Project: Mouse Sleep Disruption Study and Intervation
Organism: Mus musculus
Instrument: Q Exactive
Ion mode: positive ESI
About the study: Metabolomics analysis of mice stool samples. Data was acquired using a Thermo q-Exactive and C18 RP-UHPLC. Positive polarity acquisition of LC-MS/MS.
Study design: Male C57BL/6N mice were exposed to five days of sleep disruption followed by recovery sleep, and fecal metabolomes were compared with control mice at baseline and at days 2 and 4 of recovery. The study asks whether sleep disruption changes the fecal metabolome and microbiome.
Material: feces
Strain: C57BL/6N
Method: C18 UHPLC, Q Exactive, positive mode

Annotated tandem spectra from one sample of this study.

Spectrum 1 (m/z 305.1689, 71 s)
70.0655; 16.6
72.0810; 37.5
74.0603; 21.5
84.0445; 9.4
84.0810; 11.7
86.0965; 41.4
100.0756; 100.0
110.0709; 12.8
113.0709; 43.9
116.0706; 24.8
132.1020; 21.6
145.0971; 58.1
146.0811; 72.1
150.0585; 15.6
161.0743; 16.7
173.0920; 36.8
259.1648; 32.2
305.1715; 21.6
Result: Likely formula C13H24N2O6 ([M+H]+, ion C13H25N2O6+). (p = 0.93).
Structure candidates for C13H24N2O6 [M+H]+, most likely first: CCC(C)C(NC(=O)C(NC(C)C(=O)O)C(C)O)C(=O)O (in silico), p=5%; CCC(C)C(NC(=O)C(C)NC(C(=O)O)C(C)O)C(=O)O (in silico), p=5%; other, p=90%
Peak formulas, by exact mass: 305.1715: C13H25N2O6+ (precursor); 259.1648: C12H23N2O4+ (loss of CH2O2); 173.0920: C7H13N2O3+ (loss of C6H12O3); 146.0811: C6H12NO3+ (loss of C7H13NO3); 145.0971: C6H13N2O2+ (loss of C7H12O4); 132.1020: C6H14NO2+ (loss of C7H11NO4); 116.0706: C5H10NO2+ (loss of C8H15NO4); 113.0709: C5H9N2O+ (loss of C8H16O5); 100.0756: C5H10NO+; 86.0965: C5H12N+; 84.0810: C5H10N+; 84.0445: C4H6NO+; 74.0603: C3H8NO+; 72.0810: C4H10N+; 70.0655: C4H8N+

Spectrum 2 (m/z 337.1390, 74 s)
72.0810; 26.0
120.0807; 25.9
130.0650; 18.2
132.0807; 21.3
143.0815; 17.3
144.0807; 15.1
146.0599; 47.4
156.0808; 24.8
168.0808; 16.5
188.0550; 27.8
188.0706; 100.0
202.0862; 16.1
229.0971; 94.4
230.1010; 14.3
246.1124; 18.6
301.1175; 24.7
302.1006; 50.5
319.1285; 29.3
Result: Likely formula C16H20N2O6 ([M+H]+, ion C16H21N2O6+). (p = 0.93).
Peak formulas, by exact mass: 319.1285: C16H19N2O5+ (loss of H2O); 302.1006: C16H16NO5+ (loss of H2O + NH3); 301.1175: C16H17N2O4+ (loss of 2 H2O); 246.1124: C14H16NO3+ (loss of C2H5NO3); 229.0971: C13H13N2O2+ (loss of C3H8O4); 202.0862: C12H12NO2+ (loss of C4H9NO4); 188.0706: C11H10NO2+ (loss of C5H11NO4); 188.0550: C7H10NO5+ (loss of C9H11NO); 168.0808: C12H10N+ (loss of C4H11NO6); 156.0808: C11H10N+ (loss of C5H11NO6); 146.0599: C9H8NO+ (loss of C7H13NO5); 144.0807: C10H10N+ (loss of C6H11NO6); 143.0815: C6H11N2O2+ (loss of C10H10O4); 132.0807: C9H10N+; 130.0650: C9H8N+; 72.0810: C4H10N+

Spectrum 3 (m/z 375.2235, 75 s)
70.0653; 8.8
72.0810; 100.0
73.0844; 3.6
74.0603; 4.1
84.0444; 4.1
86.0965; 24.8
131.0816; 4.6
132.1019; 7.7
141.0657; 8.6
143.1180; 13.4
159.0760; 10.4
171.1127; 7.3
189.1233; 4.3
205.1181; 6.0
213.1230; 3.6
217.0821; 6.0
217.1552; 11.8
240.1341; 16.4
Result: Likely formula C16H30N4O6 ([M+H]+, ion C16H31N4O6+). (p = 0.95).
Peak formulas, by exact mass: 240.1341: C11H18N3O3+ (loss of C5H13NO3); 217.1552: C10H21N2O3+ (loss of C6H10N2O3); 217.0821: C8H13N2O5+ (loss of C8H18N2O); 205.1181: C8H17N2O4+ (loss of C8H14N2O2); 189.1233: C8H17N2O3+ (loss of C8H14N2O3); 171.1127: C8H15N2O2+; 159.0760: C6H11N2O3+; 143.1180: C7H15N2O+; 141.0657: C6H9N2O2+; 132.1019: C6H14NO2+; 131.0816: C5H11N2O2+; 86.0965: C5H12N+; 84.0444: C4H6NO+; 74.0603: C3H8NO+; 72.0810: C4H10N+; 70.0653: C4H8N+

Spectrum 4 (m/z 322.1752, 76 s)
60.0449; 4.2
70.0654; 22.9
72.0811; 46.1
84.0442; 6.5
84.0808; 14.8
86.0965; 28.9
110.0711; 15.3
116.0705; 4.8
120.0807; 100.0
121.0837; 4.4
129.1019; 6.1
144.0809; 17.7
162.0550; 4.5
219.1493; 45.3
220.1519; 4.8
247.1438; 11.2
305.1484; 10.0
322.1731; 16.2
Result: Best ion formula, uncertain: C16H24N3O4+. (p = 0.72).
Structure candidates for C16H23N3O4 [M+H]+, most likely first: Phe-Val-Gly, CC(C)C(NC(=O)C(N)Cc1ccccc1)C(=O)NCC(=O)O, p=15%; other, p=85%
Peak formulas, by exact mass: 322.1731: C16H24N3O4+ (precursor); 305.1484: C16H21N2O4+ (loss of NH3); 247.1438: C14H19N2O2+ (loss of C2H5NO2); 219.1493: C13H19N2O+ (loss of C3H5NO3); 162.0550: C9H8NO2+ (loss of C7H16N2O2); 144.0809: C10H10N+ (loss of C6H14N2O4); 129.1019: C6H13N2O+ (loss of C10H11NO3); 116.0705: C5H10NO2+; 110.0711: C5H8N3+; 86.0965: C5H12N+; 84.0808: C5H10N+; 84.0442: C4H6NO+; 72.0811: C4H10N+; 70.0654: C4H8N+; 60.0449: C2H6NO+

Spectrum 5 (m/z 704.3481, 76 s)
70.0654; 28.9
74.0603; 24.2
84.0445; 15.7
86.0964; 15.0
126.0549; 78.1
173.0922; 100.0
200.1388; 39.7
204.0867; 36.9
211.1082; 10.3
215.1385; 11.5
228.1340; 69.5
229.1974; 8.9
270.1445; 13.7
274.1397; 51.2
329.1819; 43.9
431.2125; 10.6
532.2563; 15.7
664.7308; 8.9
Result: Likely formula C29H49N7O13 ([M+H]+, ion C29H50N7O13+). (p = 0.93).
Peak formulas, by exact mass: 228.1340: C10H18N3O3+; 215.1385: C10H19N2O3+; 211.1082: C10H15N2O3+; 200.1388: C9H18N3O2+; 173.0922: C7H13N2O3+; 126.0549: C6H8NO2+; 86.0964: C5H12N+; 84.0445: C4H6NO+; 74.0603: C3H8NO+; 70.0654: C4H8N+

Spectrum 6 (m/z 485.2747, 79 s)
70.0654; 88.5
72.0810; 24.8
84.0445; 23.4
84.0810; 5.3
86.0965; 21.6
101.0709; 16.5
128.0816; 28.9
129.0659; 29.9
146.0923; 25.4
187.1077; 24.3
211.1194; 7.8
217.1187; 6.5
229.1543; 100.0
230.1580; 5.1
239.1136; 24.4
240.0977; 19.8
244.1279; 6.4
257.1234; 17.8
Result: Likely formula C21H36N6O7 ([M+H]+, ion C21H37N6O7+). (p = 0.97).
Structure candidates for C21H36N6O7 [M+H]+, most likely first: CCC(C)C(NC(=O)C1CCCN1C(=O)C(CCC(N)=O)NC(=O)C(N)CCC(N)=O)C(=O)O (in silico), p=11%; CC(C)CC(NC(=O)C1CCCN1C(=O)C(CCC(N)=O)NC(=O)C(N)CCC(N)=O)C(=O)O (in silico), p=6%; other, p=83%
Peak formulas, by exact mass: 257.1234: C10H17N4O4+; 240.0977: C10H14N3O4+; 229.1543: C11H21N2O3+; 211.1194: C9H15N4O2+; 187.1077: C8H15N2O3+; 146.0923: C5H12N3O2+; 129.0659: C5H9N2O2+; 128.0816: C5H10N3O+; 101.0709: C4H9N2O+; 86.0965: C5H12N+; 84.0810: C5H10N+; 84.0445: C4H6NO+; 72.0810: C4H10N+; 70.0654: C4H8N+

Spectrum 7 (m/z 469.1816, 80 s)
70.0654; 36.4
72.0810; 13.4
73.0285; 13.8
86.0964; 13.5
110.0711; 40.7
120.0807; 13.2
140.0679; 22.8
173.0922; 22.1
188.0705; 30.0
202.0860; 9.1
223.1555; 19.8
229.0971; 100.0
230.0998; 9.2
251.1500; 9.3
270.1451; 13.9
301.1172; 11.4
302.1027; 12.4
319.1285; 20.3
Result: Likely formula C21H28N2O10 ([M+H]+, ion C21H29N2O10+). (p = 0.91).
Peak formulas, by exact mass: 319.1285: C16H19N2O5+ (loss of C5H10O5); 302.1027: C16H16NO5+ (loss of C5H13NO5); 301.1172: C16H17N2O4+ (loss of C5H12O6); 270.1451: C14H22O5+•; 251.1500: C11H23O6+; 229.0971: C13H13N2O2+; 223.1555: C13H21NO2+•; 202.0860: C12H12NO2+; 188.0705: C11H10NO2+; 173.0922: C7H13N2O3+; 86.0964: C5H12N+; 73.0285: C3H5O2+; 72.0810: C4H10N+; 70.0654: C4H8N+

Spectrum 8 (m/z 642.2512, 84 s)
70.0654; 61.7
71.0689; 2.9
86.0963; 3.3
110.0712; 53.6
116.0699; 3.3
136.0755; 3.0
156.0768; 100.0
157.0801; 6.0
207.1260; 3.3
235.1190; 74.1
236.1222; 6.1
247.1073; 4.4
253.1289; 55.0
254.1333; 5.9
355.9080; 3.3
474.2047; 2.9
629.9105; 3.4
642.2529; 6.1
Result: Likely formula C29H35N7O10 ([M+H]+, ion C29H36N7O10+). Likely class: Polypeptides. (p = 0.98).
Structure candidates for C29H35N7O10 [M+H]+, most likely first: O=C(O)CC(NC(=O)C(Cc1ccc(O)cc1)NC(=O)C1CCC(=O)N1)C(=O)N1CCCC1C(=O)NC(Cc1cnc[nH]1)C(=O)O (in silico), p=15%; O=C(O)CC(NC(=O)C1CCC(=O)N1)C(=O)NC(Cc1ccc(O)cc1)C(=O)N1CCCC1C(=O)NC(Cc1cnc[nH]1)C(=O)O (in silico), p=8%; other, p=77%
Peak formulas, by exact mass: 642.2529: C29H36N7O10+ (precursor); 247.1073: C13H15N2O3+; 156.0768: C6H10N3O2+; 110.0712: C5H8N3+; 70.0654: C4H8N+

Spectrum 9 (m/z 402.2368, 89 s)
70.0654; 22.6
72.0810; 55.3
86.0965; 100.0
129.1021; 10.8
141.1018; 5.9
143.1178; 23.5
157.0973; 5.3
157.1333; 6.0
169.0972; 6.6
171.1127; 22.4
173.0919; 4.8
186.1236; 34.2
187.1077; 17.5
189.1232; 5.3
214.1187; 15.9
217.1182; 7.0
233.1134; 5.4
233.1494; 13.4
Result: Likely formula C17H31N5O6 ([M+H]+, ion C17H32N5O6+). (p = 0.96).
Peak formulas, by exact mass: 233.1494: C10H21N2O4+ (loss of C7H11N3O2); 233.1134: C9H17N2O5+ (loss of C8H15N3O); 217.1182: C9H17N2O4+ (loss of C8H15N3O2); 214.1187: C9H16N3O3+ (loss of C8H16N2O3); 189.1232: C8H17N2O3+; 187.1077: C8H15N2O3+; 186.1236: C8H16N3O2+; 173.0919: C7H13N2O3+; 171.1127: C8H15N2O2+; 169.0972: C8H13N2O2+; 157.1333: C8H17N2O+; 157.0973: C7H13N2O2+; 143.1178: C7H15N2O+; 141.1018: C7H13N2O+; 129.1021: C6H13N2O+; 86.0965: C5H12N+; 72.0810: C4H10N+; 70.0654: C4H8N+

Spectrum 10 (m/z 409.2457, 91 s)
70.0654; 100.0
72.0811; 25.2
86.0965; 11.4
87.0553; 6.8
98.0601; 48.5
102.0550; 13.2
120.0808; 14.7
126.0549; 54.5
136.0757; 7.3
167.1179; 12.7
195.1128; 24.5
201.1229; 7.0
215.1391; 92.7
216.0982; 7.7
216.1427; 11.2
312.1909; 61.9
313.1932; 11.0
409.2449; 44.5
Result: Likely formula C20H32N4O5 ([M+H]+, ion C20H33N4O5+). (p = 0.98).
Structure candidates for C20H32N4O5 [M+H]+, most likely first: CC(C)C(NC(=O)C1CCCN1C(=O)C1CCCN1C(=O)C1CCCN1)C(=O)O (in silico), p=22%; other, p=78%
Peak formulas, by exact mass: 409.2449: C20H33N4O5+ (precursor); 312.1909: C15H26N3O4+ (loss of C5H7NO); 216.0982: C8H14N3O4+ (loss of C12H19NO); 215.1391: C10H19N2O3+ (loss of C10H14N2O2); 201.1229: C9H17N2O3+; 195.1128: C10H15N2O2+; 167.1179: C9H15N2O+; 136.0757: C8H10NO+; 126.0549: C6H8NO2+; 102.0550: C4H8NO2+; 98.0601: C5H8NO+; 87.0553: C3H7N2O+; 86.0965: C5H12N+; 72.0811: C4H10N+; 70.0654: C4H8N+

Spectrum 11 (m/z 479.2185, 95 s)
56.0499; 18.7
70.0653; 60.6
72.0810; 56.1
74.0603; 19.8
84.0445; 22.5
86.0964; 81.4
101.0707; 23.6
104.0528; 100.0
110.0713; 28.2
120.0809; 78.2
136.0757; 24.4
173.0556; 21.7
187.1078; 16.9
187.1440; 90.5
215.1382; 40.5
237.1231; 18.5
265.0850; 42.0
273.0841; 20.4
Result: Likely formula C19H34N4O8S ([M+H]+, ion C19H35N4O8S+). (p = 0.95).
Peak formulas, by exact mass: 265.0850: C9H17N2O5S+; 237.1231: C12H17N2O3+; 215.1382: C10H19N2O3+; 187.1440: C9H19N2O2+; 187.1078: C8H15N2O3+; 173.0556: C6H9N2O4+; 136.0757: C8H10NO+; 110.0713: C5H8N3+; 104.0528: C4H10NS+; 101.0707: C4H9N2O+; 86.0964: C5H12N+; 84.0445: C4H6NO+; 74.0603: C3H8NO+; 72.0810: C4H10N+; 70.0653: C4H8N+; 56.0499: C3H6N+

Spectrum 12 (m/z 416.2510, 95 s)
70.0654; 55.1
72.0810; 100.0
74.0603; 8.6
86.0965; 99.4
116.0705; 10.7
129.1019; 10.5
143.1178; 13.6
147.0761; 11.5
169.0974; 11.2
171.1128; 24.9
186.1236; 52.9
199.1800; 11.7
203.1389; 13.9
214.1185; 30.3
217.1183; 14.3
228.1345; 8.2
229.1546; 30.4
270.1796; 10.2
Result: Likely formula C18H33N5O6 ([M+H]+, ion C18H34N5O6+). (p = 0.99).
Structure candidates for C18H33N5O6 [M+H]+, most likely first: CCC(C)C(NC(=O)C(NC(=O)C(N)CC(N)=O)C(C)C)C(=O)NC(C)C(=O)O (in silico), p=6%; CC(C)CC(NC(=O)C(NC(=O)C(N)CC(N)=O)C(C)C)C(=O)NC(C)C(=O)O (in silico), p=5%; other, p=89%
Peak formulas, by exact mass: 270.1796: C13H24N3O3+ (loss of C5H10N2O3); 229.1546: C11H21N2O3+ (loss of C7H13N3O3); 228.1345: C10H18N3O3+ (loss of C8H16N2O3); 217.1183: C9H17N2O4+ (loss of C9H17N3O2); 214.1185: C9H16N3O3+; 203.1389: C9H19N2O3+; 199.1800: C11H23N2O+; 186.1236: C8H16N3O2+; 171.1128: C8H15N2O2+; 169.0974: C8H13N2O2+; 147.0761: C5H11N2O3+; 143.1178: C7H15N2O+; 129.1019: C6H13N2O+; 116.0705: C5H10NO2+; 86.0965: C5H12N+; 74.0603: C3H8NO+; 72.0810: C4H10N+; 70.0654: C4H8N+

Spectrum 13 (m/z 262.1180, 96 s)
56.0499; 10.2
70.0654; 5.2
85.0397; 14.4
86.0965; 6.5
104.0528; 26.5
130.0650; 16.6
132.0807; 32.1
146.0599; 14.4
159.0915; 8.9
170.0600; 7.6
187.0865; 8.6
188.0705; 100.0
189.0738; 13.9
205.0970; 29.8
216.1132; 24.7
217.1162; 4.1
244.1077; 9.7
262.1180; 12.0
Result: Ion formula C13H16N3O3+; adduct and structure open. (p = 1.00).
Peak formulas, by exact mass: 262.1180: C13H16N3O3+ (precursor); 244.1077: C13H14N3O2+ (loss of H2O); 216.1132: C12H14N3O+ (loss of CH2O2); 205.0970: C11H13N2O2+ (loss of C2H3NO); 188.0705: C11H10NO2+ (loss of C2H6N2O); 187.0865: C11H11N2O+ (loss of C2H5NO2); 170.0600: C11H8NO+ (loss of C2H8N2O2); 159.0915: C10H11N2+ (loss of C3H5NO3); 146.0599: C9H8NO+ (loss of C4H8N2O2); 132.0807: C9H10N+ (loss of C4H6N2O3); 130.0650: C9H8N+ (loss of C4H8N2O3); 86.0965: C5H12N+ (loss of C8H4N2O3); 85.0397: C3H5N2O+ (loss of C10H11NO2); 70.0654: C4H8N+ (loss of C9H8N2O3); 56.0499: C3H6N+

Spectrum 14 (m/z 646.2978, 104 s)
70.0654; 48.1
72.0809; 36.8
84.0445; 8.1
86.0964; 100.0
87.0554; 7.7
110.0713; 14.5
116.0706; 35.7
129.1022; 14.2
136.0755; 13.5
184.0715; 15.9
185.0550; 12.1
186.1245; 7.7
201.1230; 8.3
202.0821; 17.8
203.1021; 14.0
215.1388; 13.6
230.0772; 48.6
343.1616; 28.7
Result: Likely formula C26H43N7O12 ([M+H]+, ion C26H44N7O12+). (p = 0.93).
Peak formulas, by exact mass: 215.1388: C10H19N2O3+; 203.1021: C8H15N2O4+; 202.0821: C7H12N3O4+; 201.1230: C9H17N2O3+; 186.1245: C8H16N3O2+; 185.0550: C7H9N2O4+; 184.0715: C7H10N3O3+; 136.0755: C8H10NO+; 129.1022: C6H13N2O+; 116.0706: C5H10NO2+; 110.0713: C5H8N3+; 87.0554: C3H7N2O+; 86.0964: C5H12N+; 84.0445: C4H6NO+; 72.0809: C4H10N+; 70.0654: C4H8N+

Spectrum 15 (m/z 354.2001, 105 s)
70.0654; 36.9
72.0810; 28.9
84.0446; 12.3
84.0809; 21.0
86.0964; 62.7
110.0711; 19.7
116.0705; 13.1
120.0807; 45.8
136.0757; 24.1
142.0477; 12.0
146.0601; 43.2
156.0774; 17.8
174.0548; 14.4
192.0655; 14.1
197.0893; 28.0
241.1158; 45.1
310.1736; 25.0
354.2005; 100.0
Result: Likely formula C15H29N3O5 ([M+Na]+, ion C15H29N3NaO5+). (p = 0.96).
Peak formulas, by exact mass: 354.2005: C15H29N3NaO5+ (precursor); 310.1736: C13H25N3NaO4+ (loss of C2H4O); 241.1158: C9H18N2NaO4+ (loss of C6H11NO); 197.0893: C7H14N2NaO3+ (loss of C8H15NO2); 192.0655: C10H10NO3+ (loss of C5H19N2NaO2); 174.0548: C10H8NO2+ (loss of C5H21N2NaO3); 146.0601: C9H8NO+; 142.0477: C4H9NNaO3+; 136.0757: C8H10NO+; 116.0705: C5H10NO2+; 110.0711: C5H8N3+; 86.0964: C5H12N+; 84.0809: C5H10N+; 84.0446: C4H6NO+; 72.0810: C4H10N+; 70.0654: C4H8N+

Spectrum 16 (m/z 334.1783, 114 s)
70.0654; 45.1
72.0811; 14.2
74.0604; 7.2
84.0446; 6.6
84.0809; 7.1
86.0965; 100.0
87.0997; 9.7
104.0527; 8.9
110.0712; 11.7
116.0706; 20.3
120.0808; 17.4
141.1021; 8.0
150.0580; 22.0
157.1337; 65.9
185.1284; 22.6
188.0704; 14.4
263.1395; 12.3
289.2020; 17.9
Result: Likely formula C14H27N3O4S ([M+H]+, ion C14H28N3O4S+). (p = 0.96).
Structure candidates for C14H27N3O4S [M+H]+, most likely first: Ala-Ile-Met, CCC(C)C(NC(=O)C(C)N)C(=O)NC(CCSC)C(=O)O, p=30%; Ala-Leu-Met, CSCCC(NC(=O)C(CC(C)C)NC(=O)C(C)N)C(=O)O, p=8%; other, p=62%
Peak formulas, by exact mass: 185.1284: C9H17N2O2+ (loss of C5H11NO2S); 157.1337: C8H17N2O+ (loss of C6H11NO3S); 150.0580: C5H12NO2S+ (loss of C9H16N2O2); 141.1021: C7H13N2O+ (loss of C7H15NO3S); 116.0706: C5H10NO2+; 110.0712: C5H8N3+; 104.0527: C4H10NS+; 86.0965: C5H12N+; 84.0809: C5H10N+; 84.0446: C4H6NO+; 74.0604: C3H8NO+; 72.0811: C4H10N+; 70.0654: C4H8N+

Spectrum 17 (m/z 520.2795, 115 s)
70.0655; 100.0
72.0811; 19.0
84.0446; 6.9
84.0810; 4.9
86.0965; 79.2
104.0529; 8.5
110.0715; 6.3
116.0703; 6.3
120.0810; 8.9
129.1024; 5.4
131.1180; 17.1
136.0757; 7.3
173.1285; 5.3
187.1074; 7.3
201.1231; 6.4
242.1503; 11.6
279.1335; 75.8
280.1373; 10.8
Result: Likely formula C25H37N5O7 ([M+H]+, ion C25H38N5O7+). (p = 0.96).
Structure candidates for C25H37N5O7 [M+H]+, most likely first: CC(C)CC(N)C(=O)NC(CCC(N)=O)C(=O)N1CCCC1C(=O)NC(Cc1ccc(O)cc1)C(=O)O (in silico), p=17%; other, p=83%
Peak formulas, by exact mass: 279.1335: C14H19N2O4+; 242.1503: C11H20N3O3+; 201.1231: C9H17N2O3+; 187.1074: C8H15N2O3+; 173.1285: C8H17N2O2+; 136.0757: C8H10NO+; 131.1180: C6H15N2O+; 129.1024: C6H13N2O+; 116.0703: C5H10NO2+; 110.0715: C5H8N3+; 86.0965: C5H12N+; 84.0810: C5H10N+; 84.0446: C4H6NO+; 72.0811: C4H10N+; 70.0655: C4H8N+

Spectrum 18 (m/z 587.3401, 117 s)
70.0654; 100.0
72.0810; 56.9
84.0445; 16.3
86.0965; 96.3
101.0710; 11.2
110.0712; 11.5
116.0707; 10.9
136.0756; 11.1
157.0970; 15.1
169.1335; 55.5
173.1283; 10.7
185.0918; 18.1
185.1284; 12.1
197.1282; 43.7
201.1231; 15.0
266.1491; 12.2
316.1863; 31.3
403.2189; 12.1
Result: Likely formula C26H46N6O9 ([M+H]+, ion C26H47N6O9+). Likely class: Polypeptides. (p = 0.91).
Peak formulas, by exact mass: 403.2189: C17H31N4O7+ (loss of C9H16N2O2); 316.1863: C14H26N3O5+; 266.1491: C13H20N3O3+; 201.1231: C9H17N2O3+; 197.1282: C10H17N2O2+; 185.1284: C9H17N2O2+; 185.0918: C8H13N2O3+; 173.1283: C8H17N2O2+; 169.1335: C9H17N2O+; 157.0970: C7H13N2O2+; 136.0756: C8H10NO+; 116.0707: C5H10NO2+; 110.0712: C5H8N3+; 101.0710: C4H9N2O+; 86.0965: C5H12N+; 84.0445: C4H6NO+; 72.0810: C4H10N+; 70.0654: C4H8N+

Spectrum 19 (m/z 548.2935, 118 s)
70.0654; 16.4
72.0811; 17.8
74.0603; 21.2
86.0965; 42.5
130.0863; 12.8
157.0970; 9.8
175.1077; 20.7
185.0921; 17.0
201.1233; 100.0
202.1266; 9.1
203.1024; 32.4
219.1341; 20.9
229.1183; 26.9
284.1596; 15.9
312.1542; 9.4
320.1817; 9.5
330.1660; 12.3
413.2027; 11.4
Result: Likely formula C23H41N5O10 ([M+H]+, ion C23H42N5O10+). Likely class: Carboxylic acids and derivatives. (p = 0.99).
Peak formulas, by exact mass: 413.2027: C18H29N4O7+ (loss of C5H13NO3); 330.1660: C14H24N3O6+; 320.1817: C13H26N3O6+; 312.1542: C14H22N3O5+; 284.1596: C13H22N3O4+; 229.1183: C10H17N2O4+; 219.1341: C9H19N2O4+; 203.1024: C8H15N2O4+; 201.1233: C9H17N2O3+; 185.0921: C8H13N2O3+; 175.1077: C7H15N2O3+; 157.0970: C7H13N2O2+; 130.0863: C6H12NO2+; 86.0965: C5H12N+; 74.0603: C3H8NO+; 72.0811: C4H10N+; 70.0654: C4H8N+

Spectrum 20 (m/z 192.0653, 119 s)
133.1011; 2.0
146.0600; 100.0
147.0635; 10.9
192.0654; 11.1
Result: Likely formula C10H9NO3 ([M+H]+, ion C10H10NO3+). (p = 0.99).
Structure candidates for C10H9NO3 [M+H]+, most likely first: (2-oxo-2,3-dihydro-1H-indol-3-yl)acetic acid, O=C(O)CC1C(O)=Nc2ccccc21, p=22%; 3-oxo-2,4-dihydro-1H-quinoline-2-carboxylic acid, O=C(O)C1Nc2ccccc2CC1=O, p=6%; 2-oxo-1,2,3,4-tetrahydroquinoline-4-carboxylic acid, O=C(O)C1CC(O)=Nc2ccccc21, p=3%; 5-hydroxyindole-3-acetic acid, O=C(O)Cc1c[nH]c2ccc(O)cc12, p=3%; other, p=66%
Peak formulas, by exact mass: 192.0654: C10H10NO3+ (precursor); 146.0600: C9H8NO+ (loss of CH2O2)

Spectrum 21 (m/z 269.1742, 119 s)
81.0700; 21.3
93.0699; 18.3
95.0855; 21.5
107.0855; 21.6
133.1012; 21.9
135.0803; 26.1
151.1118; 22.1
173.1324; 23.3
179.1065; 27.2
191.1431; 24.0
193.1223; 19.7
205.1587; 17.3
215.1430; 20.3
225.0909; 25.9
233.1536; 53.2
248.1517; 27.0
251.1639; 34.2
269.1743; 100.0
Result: Level 4: C15H25O4+.
Peak formulas, by exact mass: 269.1743: C15H25O4+ (precursor); 251.1639: C15H23O3+ (loss of H2O); 233.1536: C15H21O2+ (loss of 2 H2O); 215.1430: C15H19O+ (loss of 3 H2O); 205.1587: C14H21O+ (loss of CH2O2 + H2O); 193.1223: C12H17O2+ (loss of C3H8O2); 191.1431: C13H19O+ (loss of C2H6O3); 179.1065: C11H15O2+ (loss of C4H10O2); 173.1324: C13H17+ (loss of C2H8O4); 151.1118: C10H15O+ (loss of C5H10O3); 135.0803: C9H11O+ (loss of C6H14O3); 133.1012: C10H13+ (loss of C5H12O4); 107.0855: C8H11+ (loss of C7H14O4); 95.0855: C7H11+ (loss of C8H14O4); 93.0699: C7H9+ (loss of C8H16O4); 81.0700: C6H9+ (loss of C9H16O4)

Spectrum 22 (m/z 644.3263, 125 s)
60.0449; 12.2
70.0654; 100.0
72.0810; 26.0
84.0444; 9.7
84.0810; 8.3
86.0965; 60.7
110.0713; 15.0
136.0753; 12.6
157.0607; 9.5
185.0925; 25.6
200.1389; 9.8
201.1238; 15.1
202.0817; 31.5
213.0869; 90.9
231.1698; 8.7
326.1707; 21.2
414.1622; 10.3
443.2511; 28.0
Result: Likely formula C27H45N7O11 ([M+H]+, ion C27H46N7O11+). (p = 0.95).
Peak formulas, by exact mass: 414.1622: C16H24N5O8+; 231.1698: C11H23N2O3+; 202.0817: C7H12N3O4+; 201.1238: C9H17N2O3+; 200.1389: C9H18N3O2+; 185.0925: C8H13N2O3+; 157.0607: C6H9N2O3+; 136.0753: C8H10NO+; 110.0713: C5H8N3+; 86.0965: C5H12N+; 84.0810: C5H10N+; 84.0444: C4H6NO+; 72.0810: C4H10N+; 70.0654: C4H8N+; 60.0449: C2H6NO+

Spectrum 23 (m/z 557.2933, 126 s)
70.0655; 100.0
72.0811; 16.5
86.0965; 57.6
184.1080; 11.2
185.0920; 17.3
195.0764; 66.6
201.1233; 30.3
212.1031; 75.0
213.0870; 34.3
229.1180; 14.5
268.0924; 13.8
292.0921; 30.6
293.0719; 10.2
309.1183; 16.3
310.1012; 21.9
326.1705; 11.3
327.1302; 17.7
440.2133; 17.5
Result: Likely formula C24H40N6O9 ([M+H]+, ion C24H41N6O9+). (p = 1.00).
Structure candidates for C24H40N6O9 [M+H]+, most likely first: CC(C)CC(NC(=O)C(CC(=O)O)NC(=O)C1CCCN1C(=O)C(N)CC(N)=O)C(=O)NC(C(=O)O)C(C)C (in silico), p=5%; CCC(C)C(NC(=O)C(CC(=O)O)NC(=O)C1CCCN1C(=O)C(N)CC(N)=O)C(=O)NC(C(=O)O)C(C)C (in silico), p=5%; other, p=90%
Peak formulas, by exact mass: 440.2133: C19H30N5O7+ (loss of C5H11NO2); 327.1302: C13H19N4O6+; 326.1705: C15H24N3O5+; 292.0921: C13H14N3O5+; 268.0924: C11H14N3O5+; 229.1180: C10H17N2O4+; 212.1031: C9H14N3O3+; 201.1233: C9H17N2O3+; 195.0764: C9H11N2O3+; 185.0920: C8H13N2O3+; 184.1080: C8H14N3O2+; 86.0965: C5H12N+; 72.0811: C4H10N+; 70.0655: C4H8N+

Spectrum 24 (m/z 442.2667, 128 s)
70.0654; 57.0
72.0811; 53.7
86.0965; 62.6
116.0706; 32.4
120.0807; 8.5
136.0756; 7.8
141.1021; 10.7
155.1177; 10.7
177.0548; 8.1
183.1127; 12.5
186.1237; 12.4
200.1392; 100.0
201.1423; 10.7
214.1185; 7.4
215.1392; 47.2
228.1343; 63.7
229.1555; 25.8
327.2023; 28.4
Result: Likely formula C20H35N5O6 ([M+H]+, ion C20H36N5O6+). (p = 0.90).
Structure candidates for C20H35N5O6 [M+H]+, most likely first: CCC(C)C(NC(=O)C(N)CC(N)=O)C(=O)NC(C(=O)N1CCCC1C(=O)O)C(C)C (in silico), p=10%; CC(C)CC(NC(=O)C(N)CC(N)=O)C(=O)NC(C(=O)N1CCCC1C(=O)O)C(C)C (in silico), p=3%; other, p=87%
Peak formulas, by exact mass: 327.2023: C15H27N4O4+ (loss of C5H9NO2); 229.1555: C11H21N2O3+; 228.1343: C10H18N3O3+; 215.1392: C10H19N2O3+; 214.1185: C9H16N3O3+; 200.1392: C9H18N3O2+; 186.1237: C8H16N3O2+; 183.1127: C9H15N2O2+; 177.0548: C10H9O3+; 155.1177: C8H15N2O+; 141.1021: C7H13N2O+; 136.0756: C8H10NO+; 116.0706: C5H10NO2+; 86.0965: C5H12N+; 72.0811: C4H10N+; 70.0654: C4H8N+

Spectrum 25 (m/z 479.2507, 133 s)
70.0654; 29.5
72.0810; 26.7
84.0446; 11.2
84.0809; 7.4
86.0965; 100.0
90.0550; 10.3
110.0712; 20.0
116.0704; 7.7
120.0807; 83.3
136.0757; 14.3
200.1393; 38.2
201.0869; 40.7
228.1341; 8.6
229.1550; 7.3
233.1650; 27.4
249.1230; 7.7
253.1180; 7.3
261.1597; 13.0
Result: Likely formula C23H34N4O7 ([M+H]+, ion C23H35N4O7+). (p = 0.93).
Peak formulas, by exact mass: 261.1597: C15H21N2O2+; 253.1180: C12H17N2O4+; 249.1230: C13H17N2O3+; 233.1650: C14H21N2O+; 229.1550: C11H21N2O3+; 228.1341: C10H18N3O3+; 201.0869: C8H13N2O4+; 200.1393: C9H18N3O2+; 136.0757: C8H10NO+; 116.0704: C5H10NO2+; 110.0712: C5H8N3+; 90.0550: C3H8NO2+; 86.0965: C5H12N+; 84.0809: C5H10N+; 84.0446: C4H6NO+; 72.0810: C4H10N+; 70.0654: C4H8N+

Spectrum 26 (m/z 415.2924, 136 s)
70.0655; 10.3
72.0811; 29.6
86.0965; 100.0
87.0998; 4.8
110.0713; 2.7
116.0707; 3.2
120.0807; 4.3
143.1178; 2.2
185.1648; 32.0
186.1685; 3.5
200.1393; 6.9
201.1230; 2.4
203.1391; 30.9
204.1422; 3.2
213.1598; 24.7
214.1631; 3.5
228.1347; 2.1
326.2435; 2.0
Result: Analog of leucylvalyllysine (CC(C)CC(N)C(=O)NC(C(=O)NC(CCCCN)C(=O)O)C(C)C); mass difference +56.0262, +C3H4O. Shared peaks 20, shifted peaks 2. Ion C20H39N4O5+, neutral C20H38N4O5. The scaffold is a hypothesis.
Peak formulas, by exact mass: 228.1347: C10H18N3O3+ (loss of C10H21NO2); 213.1598: C11H21N2O2+; 203.1391: C9H19N2O3+; 200.1393: C9H18N3O2+; 185.1648: C10H21N2O+; 116.0707: C5H10NO2+; 110.0713: C5H8N3+; 86.0965: C5H12N+; 72.0811: C4H10N+; 70.0655: C4H8N+

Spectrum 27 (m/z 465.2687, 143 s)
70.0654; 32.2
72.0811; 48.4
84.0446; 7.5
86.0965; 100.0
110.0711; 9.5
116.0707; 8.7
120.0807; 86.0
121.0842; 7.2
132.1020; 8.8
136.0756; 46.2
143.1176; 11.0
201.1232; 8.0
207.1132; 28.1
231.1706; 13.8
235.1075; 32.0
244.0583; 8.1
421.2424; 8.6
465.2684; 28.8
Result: Likely formula C23H36N4O6 ([M+H]+, ion C23H37N4O6+). (p = 0.94).
Peak formulas, by exact mass: 465.2684: C23H37N4O6+ (precursor); 421.2424: C21H33N4O5+ (loss of C2H4O); 235.1075: C12H15N2O3+; 231.1706: C11H23N2O3+; 207.1132: C11H15N2O2+; 201.1232: C9H17N2O3+; 143.1176: C7H15N2O+; 136.0756: C8H10NO+; 132.1020: C6H14NO2+; 116.0707: C5H10NO2+; 110.0711: C5H8N3+; 86.0965: C5H12N+; 84.0446: C4H6NO+; 72.0811: C4H10N+; 70.0654: C4H8N+

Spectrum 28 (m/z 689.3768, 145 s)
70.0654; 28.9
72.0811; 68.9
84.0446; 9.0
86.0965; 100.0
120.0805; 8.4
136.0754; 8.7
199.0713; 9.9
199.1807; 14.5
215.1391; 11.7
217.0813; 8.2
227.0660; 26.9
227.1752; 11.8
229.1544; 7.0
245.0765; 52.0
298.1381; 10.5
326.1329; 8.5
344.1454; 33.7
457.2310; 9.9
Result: Likely formula C30H52N6O12 ([M+H]+, ion C30H53N6O12+). (p = 0.93).
Peak formulas, by exact mass: 457.2310: C20H33N4O8+; 229.1544: C11H21N2O3+; 227.1752: C12H23N2O2+; 227.0660: C9H11N2O5+; 217.0813: C8H13N2O5+; 215.1391: C10H19N2O3+; 199.1807: C11H23N2O+; 199.0713: C8H11N2O4+; 136.0754: C8H10NO+; 86.0965: C5H12N+; 84.0446: C4H6NO+; 72.0811: C4H10N+; 70.0654: C4H8N+

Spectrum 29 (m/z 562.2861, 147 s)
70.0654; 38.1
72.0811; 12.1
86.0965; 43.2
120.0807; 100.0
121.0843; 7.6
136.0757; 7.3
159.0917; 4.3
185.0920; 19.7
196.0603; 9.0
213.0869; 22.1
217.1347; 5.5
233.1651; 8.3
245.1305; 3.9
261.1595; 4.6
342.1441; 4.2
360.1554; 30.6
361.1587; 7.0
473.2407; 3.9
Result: Likely formula C27H39N5O8 ([M+H]+, ion C27H40N5O8+). (p = 0.96).
Peak formulas, by exact mass: 360.1554: C18H22N3O5+; 342.1441: C18H20N3O4+; 261.1595: C15H21N2O2+; 233.1651: C14H21N2O+; 217.1347: C13H17N2O+; 213.0869: C9H13N2O4+; 196.0603: C9H10NO4+; 185.0920: C8H13N2O3+; 159.0917: C10H11N2+; 136.0757: C8H10NO+; 86.0965: C5H12N+; 72.0811: C4H10N+; 70.0654: C4H8N+
